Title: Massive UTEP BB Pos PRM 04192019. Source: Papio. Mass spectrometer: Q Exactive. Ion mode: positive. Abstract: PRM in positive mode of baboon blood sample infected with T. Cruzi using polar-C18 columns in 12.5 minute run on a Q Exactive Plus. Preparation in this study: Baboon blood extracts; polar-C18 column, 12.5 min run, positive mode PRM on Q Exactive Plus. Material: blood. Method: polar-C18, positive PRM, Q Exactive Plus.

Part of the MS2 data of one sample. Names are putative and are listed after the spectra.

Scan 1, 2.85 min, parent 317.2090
strong (>30%): 84.0812 [C5H10N+] 317.2063 [C15H29N2O5+ precursor]
medium (5-30%): 254.1743 [C14H24NO3+ loss of CH5NO2] 70.0657 [C4H8N+] 130.0863 [C6H12NO2+]
weak (<5%): 253.1900 258.1336 281.8607 97.1014 56.0502 240.1230 293.8590 84.9597 67.0549 95.0606 120.0809 138.1273 147.1130
Scan 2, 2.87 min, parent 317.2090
strong (>30%): 84.0812 [C5H10N+] 317.2068 [C15H29N2O5+ precursor]
medium (5-30%): 254.1747 [C14H24NO3+ loss of CH5NO2] 130.0864 [C6H12NO2+]
weak (<5%): 253.1911 70.0658 236.1652 97.1014 125.0958 299.1967 147.1125 129.1022 110.0718
Scan 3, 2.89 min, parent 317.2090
strong (>30%): 84.0812 [C5H10N+] 317.2063 [C15H29N2O5+ precursor]
medium (5-30%): 254.1747 [C14H24NO3+ loss of CH5NO2] 130.0862 [C6H12NO2+]
weak (<5%): 70.0657 [C4H8N+] 129.1022 [C6H13N2O+] 299.1977 55.0551 91.0546 97.1015 281.8590 56.0502 86.0967 67.0548 72.0816 179.1174 84.0447 258.1329 81.0042 68.0604
Scan 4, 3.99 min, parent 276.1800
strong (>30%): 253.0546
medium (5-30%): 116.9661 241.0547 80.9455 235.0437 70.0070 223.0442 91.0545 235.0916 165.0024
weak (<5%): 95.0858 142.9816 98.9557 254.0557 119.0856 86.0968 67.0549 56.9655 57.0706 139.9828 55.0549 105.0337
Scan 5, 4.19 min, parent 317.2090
strong (>30%): 135.1167 [C10H15+] 299.2011 [C20H27O2+ loss of H2O] 253.1945 [C19H25+ loss of CH2O2 + H2O] 271.2048 [C19H27O+ loss of CH2O2] 105.0700 [C8H9+] 131.0857 [C10H11+] 95.0858 [C7H11+] 93.0702 [C7H9+] 107.0857 [C8H11+]
medium (5-30%): 171.1174 [C13H15+] 67.0551 [C5H7+] 121.1015 [C9H13+] 97.0651 [C6H9O+] 147.1172 [C11H15+] 79.0549 [C6H7+] 69.0705 [C5H9+] 197.1321 [C15H17+] 91.0546 [C7H7+] 104.1073 145.1010 [C11H13+] 184.0743 119.0852 [C9H11+]

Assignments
1 (317.2090): C15H29N2O5+; most likely C15H28N2O5 as [M+H]+. No structure assigned. Likely class: Carboxylic acids and derivatives.
Ranked candidates for C15H28N2O5 [M+H]+: 9-[[(5S)-5-amino-5-carboxypentyl]amino]-9-oxononanoic acid, NC(CCCCNC(=O)CCCCCCCC(=O)O)C(=O)O, p=0.34 | 9-[[(1S)-5-amino-1-carboxypentyl]amino]-9-oxononanoic acid, NCCCCC(NC(=O)CCCCCCCC(=O)O)C(=O)O (in silico), p=0.13 | not listed, p=0.53
2 (317.2090): C15H29N2O5+; most likely C15H28N2O5 as [M+H]+. No structure assigned. Likely class: Carboxylic acids and derivatives.
Ranked candidates for C15H28N2O5 [M+H]+: 9-[[(5S)-5-amino-5-carboxypentyl]amino]-9-oxononanoic acid, NC(CCCCNC(=O)CCCCCCCC(=O)O)C(=O)O, p=0.34 | 9-[[(1S)-5-amino-1-carboxypentyl]amino]-9-oxononanoic acid, NCCCCC(NC(=O)CCCCCCCC(=O)O)C(=O)O (in silico), p=0.13 | not listed, p=0.53
3 (317.2090): C15H29N2O5+; most likely C15H28N2O5 as [M+H]+. No structure assigned. Likely class: Carboxylic acids and derivatives.
Ranked candidates for C15H28N2O5 [M+H]+: 9-[[(5S)-5-amino-5-carboxypentyl]amino]-9-oxononanoic acid, NC(CCCCNC(=O)CCCCCCCC(=O)O)C(=O)O, p=0.34 | 9-[[(1S)-5-amino-1-carboxypentyl]amino]-9-oxononanoic acid, NCCCCC(NC(=O)CCCCCCCC(=O)O)C(=O)O (in silico), p=0.13 | not listed, p=0.53
4 (276.1800): No annotation.
5 (317.2090): Ion formula C20H29O3+; adduct and structure open.
